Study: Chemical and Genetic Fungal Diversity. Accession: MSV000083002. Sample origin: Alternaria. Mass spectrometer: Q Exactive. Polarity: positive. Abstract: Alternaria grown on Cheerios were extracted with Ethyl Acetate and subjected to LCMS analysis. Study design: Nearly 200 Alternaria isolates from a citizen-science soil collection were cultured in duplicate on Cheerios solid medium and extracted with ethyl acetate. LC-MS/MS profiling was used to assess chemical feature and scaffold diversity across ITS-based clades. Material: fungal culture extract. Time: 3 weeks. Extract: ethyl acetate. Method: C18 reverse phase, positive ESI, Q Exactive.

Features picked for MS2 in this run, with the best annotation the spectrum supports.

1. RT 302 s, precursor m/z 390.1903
218.1173=100 C13H16NO2+|200.1068=53 C13H14NO+|390.1902=52 C21H28NO6+ precursor|176.0704=22 C10H10NO2+|158.0598=15 C10H8NO+|149.0232=10 C8H5O3+|127.0752=8 C7H11O2+|219.1205=8|207.1005=7 C12H15O3+|155.0701=6 C8H11O3+|372.1785=6|81.0698=5 C6H9+|201.1103=5|182.0963=4 C13H12N+
Result: The ion is C21H28NO6+. Likely class: Benzene and substituted derivatives. Confidence 0.99.

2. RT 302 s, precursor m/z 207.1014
125.0232=100 C6H5O3+|207.1012=61 C12H15O3+ precursor|151.0388=57 C8H7O3+|81.0698=39 C6H9+|165.0908=31 C10H13O2+|161.0959=22 C11H13O+|95.0490=16 C6H7O+|139.0388=16 C7H7O3+|84.9596=15|165.0544=12 C9H9O3+|189.0908=12 C12H13O2+|123.0439=11 C7H7O2+|147.0803=10 C10H11O+|79.0542=9 C6H7+
Result: The ion is C12H15O3+. Possibly formed in the source. Confidence 1.00.

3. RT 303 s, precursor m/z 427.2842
267.1740=100 C19H23O+|85.0647=81 C5H9O+|427.2824=80 C27H39O4+ precursor|409.2719=74 C27H37O3+|113.0595=55 C6H9O2+|95.0854=36 C7H11+|391.2618=27 C27H35O2+|297.2207=24 C21H29O+|285.1845=24 C19H25O2+|67.0543=22 C5H7+|249.1673=19|145.1010=16 C11H13+|81.0698=15 C6H9+|268.1777=15
Result: The ion is C27H39O4+. Confidence 0.99.

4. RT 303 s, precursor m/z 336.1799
268.1330=100 C17H18NO2+|304.1540=61 C17H22NO4+|286.1435=40 C17H20NO3+|269.1363=11|240.1382=11 C16H18NO+|95.0843=10|292.1336=9|107.0854=8 C8H11+|317.2105=8|121.1012=7|305.1570=7|208.0425=7|133.1009=7 C10H13+|203.1063=7 C13H15O2+
Result: Ion C18H26NO5+, likely [M+H]+ of C18H25NO5; structure open. Confidence 0.93.
Structure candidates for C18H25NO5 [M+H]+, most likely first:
- COc1c2c(nc3occc13)C(CCC(C)(C)O)(OC)C(O)CC2: 0.29
- other: 0.71

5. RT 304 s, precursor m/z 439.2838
217.0857=100 C13H13O3+|439.2842=99 C28H39O4+ precursor|123.1167=54 C9H15+|421.2742=38 C28H37O3+|97.0647=36 C6H9O+|81.0698=33 C6H9+|95.0854=26 C7H11+|69.0699=22 C5H9+|121.1011=21|107.0854=21 C8H11+|243.1376=20 C16H19O2+|83.0855=16 C6H11+|109.1011=16 C8H13+|93.0699=14 C7H9+
Result: The ion is C28H39O4+. Confidence 0.98.

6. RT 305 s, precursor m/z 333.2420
175.0751=100 C11H11O2+|229.1220=38|146.0598=26|245.1532=20 C16H21O2+|60.0446=18|333.2421=16 C21H33O3+ precursor|55.0545=16 C4H7+|231.1377=14 C15H19O2+|191.1064=14 C12H15O2+|95.0854=13 C7H11+|83.0854=12 C6H11+|177.0906=10 C11H13O2+|81.0698=10 C6H9+|315.2311=10 C21H31O2+
Result: The ion is C21H33O3+. Confidence 0.98.

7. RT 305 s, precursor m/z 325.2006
289.1796=100 C18H25O3+|219.1015=46|81.0698=45 C6H9+|220.1047=43|307.1897=40 C18H27O4+|271.1691=40 C18H23O2+|95.0854=32 C7H11+|233.1532=31|159.0803=30 C11H11O+|109.0647=28 C7H9O+|97.0647=28 C6H9O+|107.0854=26 C8H11+|67.0543=24 C5H7+|121.1011=24
Result: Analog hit: FA 18:2;O3 | [M+H-H2O]+ | delta +13.9793 | +O -H2. That gives C18H29O5+. Treat the relationship as a lead only.

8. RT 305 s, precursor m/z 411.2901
411.2886=100 C27H39O3+ precursor|269.1897=73 C19H25O+|251.1790=60 C19H23+|85.0647=53 C5H9O+|145.1010=52 C11H13+|393.2782=40 C27H37O2+|113.0595=33 C6H9O2+|157.1009=24 C12H13+|143.0853=20 C11H11+|169.1009=19 C13H13+|107.0854=19 C8H11+|147.1166=18 C11H15+|95.0854=17 C7H11+|159.1166=17 C12H15+
Result: The ion is C27H39O3+. Likely class: Steroids and steroid derivatives. Confidence 1.00.

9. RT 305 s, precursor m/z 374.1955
374.1956=100 C21H28NO5+ precursor|218.1172=99 C13H16NO2+|356.1850=53 C21H26NO4+|200.1067=36 C13H14NO+|338.1745=31 C21H24NO3+|113.0595=29 C6H9O2+|304.1173=16 C16H18NO5+|286.1071=13 C16H16NO4+|219.1203=10|176.0704=9 C10H10NO2+|224.1065=8 C15H14NO+|153.0544=8 C8H9O3+|158.0598=7 C10H8NO+|120.0442=7 C7H6NO+
Result: Ion C21H28NO5+, likely [M+H]+ of C21H27NO5; structure open. Confidence 0.84.

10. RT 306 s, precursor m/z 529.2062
203.1063=100 C13H15O2+|265.1066=63 C14H17O5+|139.0388=33 C7H7O3+|247.0961=18 C14H15O4+|204.1098=7|83.0490=5 C5H7O+|529.2051=4 C28H33O10+ precursor|266.1101=4|177.0907=4|219.1011=3|135.0438=3|511.1977=3|439.2103=3|191.1062=2
Result: The ion is C28H33O10+. Confidence 0.99.

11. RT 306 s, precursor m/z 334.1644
175.0752=100 C11H11O2+|229.1221=38 C15H17O2+|146.0599=26|55.0545=15 C4H7+|211.1115=7 C15H15O+|176.0786=7|293.0578=6|288.0520=4|201.1273=4|81.0698=4|334.1650=4 C18H24NO5+ precursor|95.0854=3|317.2101=3|107.0854=3
Result: The ion is C18H24NO5+. Confidence 0.93.

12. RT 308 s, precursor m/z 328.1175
190.0496=100 C10H8NO3+|328.1174=98 C18H18NO5+ precursor|240.0651=88 C14H10NO3+|172.0390=85 C10H6NO2+|310.1068=65 C18H16NO4+|282.1120=44 C17H16NO3+|120.0442=37 C7H6NO+|266.1171=29 C17H16NO2+|139.0752=20 C8H11O2+|83.0854=10 C6H11+|95.0854=9 C7H11+|286.0703=8 C15H12NO5+|81.0698=7 C6H9+|241.0687=7
Result: The ion is C18H18NO5+. Confidence 0.99.

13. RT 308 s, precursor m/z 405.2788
405.2784=100 C28H37O2+ precursor|123.1166=27 C9H15+|107.0854=25 C8H11+|81.0698=19 C6H9+|377.2833=19 C27H37O+|121.1010=17|177.1635=17 C13H21+|95.0854=17 C7H11+|347.2361=16 C25H31O+|387.2675=16 C28H35O+|335.2000=15 C23H27O2+|243.1375=13 C16H19O2+|150.0547=13|109.1011=12 C8H13+
Result: Formula only (level 4): ion C28H37O2+; adduct uncertain.

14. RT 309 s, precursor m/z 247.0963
247.0960=100 C14H15O4+ precursor|135.0438=17 C8H7O2+|159.0801=14 C11H11O+|187.0751=13 C12H11O2+|219.1011=8 C13H15O3+|131.0853=5 C10H11+|191.1063=5 C12H15O2+|139.0388=4 C7H7O3+|151.0751=4 C9H11O2+|204.0778=3 C12H12O3+•|143.0853=2 C11H11+|187.1108=2|203.1062=2 C13H15O2+|145.0646=2 C10H9O+
Result: The ion is C14H15O4+. Confidence 1.00. Co-elutes with 10, which gives this ion as a fragment: possibly formed in the source.

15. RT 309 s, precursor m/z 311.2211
275.2001=100 C18H27O2+|99.0816=76|293.2118=72 C18H29O3+|81.0709=54|71.0866=52|133.1010=46 C10H13+|141.0908=43 C8H13O2+|95.0866=41|177.1272=41 C12H17O+|159.1165=39 C12H15+|107.0854=36 C8H11+|93.0710=31|121.1010=28|83.0866=27
Result: The ion is C18H31O4+. Confidence 1.00.

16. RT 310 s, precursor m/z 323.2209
137.0595=100 C8H9O2+|172.1411=87|171.1377=59 C10H19O2+|99.0803=56 C6H11O+|109.0647=55 C7H9O+|71.0855=51 C5H11+|135.1167=48 C10H15+|81.0698=30 C6H9+|287.0811=27|93.0698=22 C7H9+|157.1010=21 C12H13+|107.0854=19 C8H11+|273.1846=17 C18H25O2+|175.1115=17 C12H15O+
Result: The ion is C19H31O4+. Confidence 0.99.

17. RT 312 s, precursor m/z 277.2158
277.2159=100 C18H29O2+ precursor|93.0698=29 C7H9+|135.1166=24 C10H15+|121.1010=24|81.0698=24 C6H9+|95.0854=23 C7H11+|107.0854=23 C8H11+|149.1323=18 C11H17+|67.0543=16 C5H7+|109.1010=16 C8H13+|259.2052=15 C18H27O+|79.0541=13 C6H7+|99.0803=13 C6H11O+|163.1115=12 C11H15O+
Result: The ion is C18H29O2+. Confidence 1.00.

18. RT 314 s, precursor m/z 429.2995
411.2883=100 C27H39O3+|269.1896=75 C19H25O+|429.2990=69 C27H41O4+ precursor|85.0647=39 C5H9O+|268.1774=37|393.2777=25 C27H37O2+|113.0595=23 C6H9O2+|251.1792=22 C19H23+|412.2905=22|410.2755=21|267.1740=19 C19H23O+|287.2002=18 C19H27O2+|231.1741=16 C16H23O+|95.0854=15 C7H11+
Result: The ion is C27H41O4+. Confidence 1.00.

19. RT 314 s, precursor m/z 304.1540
268.1328=100 C17H18NO2+|286.1434=67 C17H20NO3+|240.1380=36 C16H18NO+|304.1539=32 C17H22NO4+ precursor|113.0596=28 C6H9O2+|269.1361=11|287.1459=7|250.1223=5 C17H16NO+|176.0704=4 C10H10NO2+|241.1417=3|158.0598=3|162.0547=3|200.0704=3|174.0547=3
Result: The ion is C17H22NO4+. Confidence 1.00.

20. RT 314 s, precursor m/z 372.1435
164.0703=100 C9H10NO2+|146.0598=85 C9H8NO+|193.0493=12 C10H9O4+|165.0738=6|147.0632=4
Result: The ion is C20H22NO6+. Confidence 0.94.

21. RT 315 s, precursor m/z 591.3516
269.1896=100 C19H25O+|411.2886=38 C27H39O3+|429.2990=25 C27H41O4+|353.2468=12 C24H33O2+|270.1929=10|85.0283=7 C4H5O2+|113.0595=6 C6H9O2+|145.1009=5 C11H13+|412.2919=5|85.0647=4 C5H9O+|251.1789=4|173.0959=4|430.3025=4|299.2365=3
Result: Ion C33H51O9+, likely [M+H]+ of C33H50O9; structure open. Likely class: Steroids and steroid derivatives. Confidence 0.97.

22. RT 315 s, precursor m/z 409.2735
267.1739=100 C19H23O+|85.0647=96 C5H9O+|113.0595=60 C6H9O2+|391.2616=34 C27H35O2+|249.1635=29 C19H21+|143.0853=27 C11H11+|67.0543=23 C5H7+|295.2048=22 C21H27O+|209.1322=19 C16H17+|297.2205=17 C21H29O+|171.1165=17 C13H15+|268.1774=15|157.1009=15 C12H13+|81.0698=14 C6H9+
Result: Best ion formula, uncertain: C27H37O3+. Confidence 0.55.

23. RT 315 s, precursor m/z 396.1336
278.0920=100 C16H12N3O2+|120.0807=68 C8H10N+|249.0656=49 C15H9N2O2+|339.1122=46 C22H15N2O2+|396.1339=34 C24H18N3O3+ precursor|105.0334=26 C7H5O+|311.1173=26 C21H15N2O+|337.0963=19 C22H13N2O2+|233.0706=17 C15H9N2O+|365.0913=11 C23H13N2O3+|279.0952=11|81.0699=9|148.0755=8 C9H10NO+|310.1095=8
Result: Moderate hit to 6'-methyl-3-phenylspiro[oxirane-2,7'-quinazolino[3,2-a][1,4]benzodiazepine]-5',13'-dione, CN1C(=O)c2ccccc2-n2c(nc3ccccc3c2=O)C12OC2c1ccccc1; C24H17N3O3 as [M+H]+. The formula is firmer than the structure. Class: Organoheterocyclic compounds / Pyrimidodiazepines.

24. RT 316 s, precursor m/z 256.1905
167.1428=100 C11H19O+|83.0854=51 C6H11+|95.0854=24 C7H11+|69.0699=17 C5H9+|149.1322=17 C11H17+|111.0803=15 C7H11O+|73.0647=14 C4H9O+|97.0647=14 C6H9O+|109.1010=13 C8H13+|57.0701=12 C4H9+|256.1923=12 C14H26NO3+ precursor|107.0854=12 C8H11+|97.1011=11 C7H13+|238.0854=11
Result: The ion is C14H26NO3+. Confidence 1.00.

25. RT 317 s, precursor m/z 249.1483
137.0595=100 C8H9O2+|107.0854=18 C8H11+|249.1478=12 C15H21O3+ precursor|81.0698=9 C6H9+|111.0439=9 C6H7O2+|185.1322=8 C14H17+|213.1271=7 C15H17O+|203.1428=6 C14H19O+|109.0647=6 C7H9O+|79.0542=6 C6H7+|125.0595=5 C7H9O2+|151.0751=5 C9H11O2+|135.0803=4 C9H11O+|231.1377=4 C15H19O2+
Result: The ion is C15H21O3+. Confidence 1.00.

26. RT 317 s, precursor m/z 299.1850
137.0596=100 C8H9O2+|267.1588=92 C15H23O4+|249.1482=58 C15H21O3+|107.0854=15 C8H11+|203.1428=13 C14H19O+|111.0439=12 C6H7O2+|221.1531=10 C14H21O2+|213.1270=10 C15H17O+|268.1620=9|185.1323=9 C14H17+|175.1479=7 C13H19+|231.1377=7 C15H19O2+|95.0854=6 C7H11+|81.0698=6 C6H9+
Result: Ion C16H27O5+, likely [M+H]+ of C16H26O5; structure open. Confidence 0.96.
Structure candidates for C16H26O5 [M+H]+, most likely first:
- 9-(2-methoxy-3,4-dimethyl-5-oxofuran-2-yl)nonanoic acid, COC1(CCCCCCCCC(=O)O)OC(=O)C(C)=C1C (in silico): 0.13
- other: 0.87

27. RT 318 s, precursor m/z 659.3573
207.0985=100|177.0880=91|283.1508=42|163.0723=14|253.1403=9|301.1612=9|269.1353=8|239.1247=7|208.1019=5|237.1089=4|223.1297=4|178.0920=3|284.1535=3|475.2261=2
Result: No confident match or formula.

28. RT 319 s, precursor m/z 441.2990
173.0960=100 C12H13O+|423.2960=42|123.1167=39 C9H15+|81.0698=36 C6H9+|95.0854=34 C7H11+|71.0849=31 C5H11+|99.0804=28 C6H11O+|405.2849=26|109.1011=25 C8H13+|107.0855=24 C8H11+|203.1793=24 C15H23+|121.1011=23|83.0854=21 C6H11+|69.0693=20 C5H9+
Result: The ion is C28H41O4+. Confidence 0.94.

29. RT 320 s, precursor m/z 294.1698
232.1329=100 C14H18NO2+|250.1435=53 C14H20NO3+|139.0388=21 C7H7O3+|275.2003=15|277.2158=15|235.1320=14 C14H19O3+|95.0840=13|204.1380=13 C13H18NO+|151.1115=13 C10H15O+|81.0685=12|214.1223=12 C14H16NO+|139.1116=12 C9H15O+|107.0840=11|121.1011=11
Result: The ion is C16H24NO4+. Confidence 0.92.

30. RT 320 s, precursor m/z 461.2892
255.1741=100 C18H23O+|443.2778=90 C27H39O5+|461.2913=89 C27H41O6+ precursor|425.2665=78|176.0704=64|283.1689=59 C19H23O2+|407.2558=58|85.0647=54 C5H9O+|265.1584=45|113.0595=44 C6H9O2+|301.1792=38 C19H25O3+|107.0490=34 C7H7O+|119.0854=31 C9H11+|227.1790=30 C17H23+
Result: The ion is C27H41O6+. Confidence 1.00.

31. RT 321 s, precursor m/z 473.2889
163.1115=100 C11H15O+|145.1010=62 C11H13+|109.1011=61 C8H13+|107.0490=46 C7H7O+|95.0854=45 C7H11+|437.2659=45|81.0698=43 C6H9+|473.2902=43 C28H41O6+ precursor|455.2784=42 C28H39O5+|205.0857=41 C12H13O3+|69.0699=39 C5H9+|107.0854=37 C8H11+|123.1167=33 C9H15+|121.1010=33
Result: Best ion formula, uncertain: C28H41O6+. Confidence 0.63.

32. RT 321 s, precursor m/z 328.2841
310.2735=100 C19H36NO2+|82.0650=75 C5H8N+|57.0701=29 C4H9+|71.0855=26 C5H11+|95.0854=23 C7H11+|94.0650=23 C6H8N+|85.1011=21 C6H13+|81.0698=20 C6H9+|109.1011=20 C8H13+|292.2630=18 C19H34NO+|93.0698=16 C7H9+|112.0756=14 C6H10NO+|311.2766=13|275.2006=12
Result: Ion C19H38NO3+, likely [M+H]+ of C19H37NO3; structure open. Confidence 0.97.

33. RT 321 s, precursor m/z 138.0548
120.0443=100 C7H6NO+|138.0548=24 C7H8NO2+ precursor|96.0443=13 C5H6NO+|83.0490=6 C5H7O+|121.0477=5|69.0335=4 C4H5O+|81.0699=3|127.0388=3|92.0494=3|110.0600=3|93.0699=2|95.0855=2
Result: The ion is C7H8NO2+. Confidence 1.00.
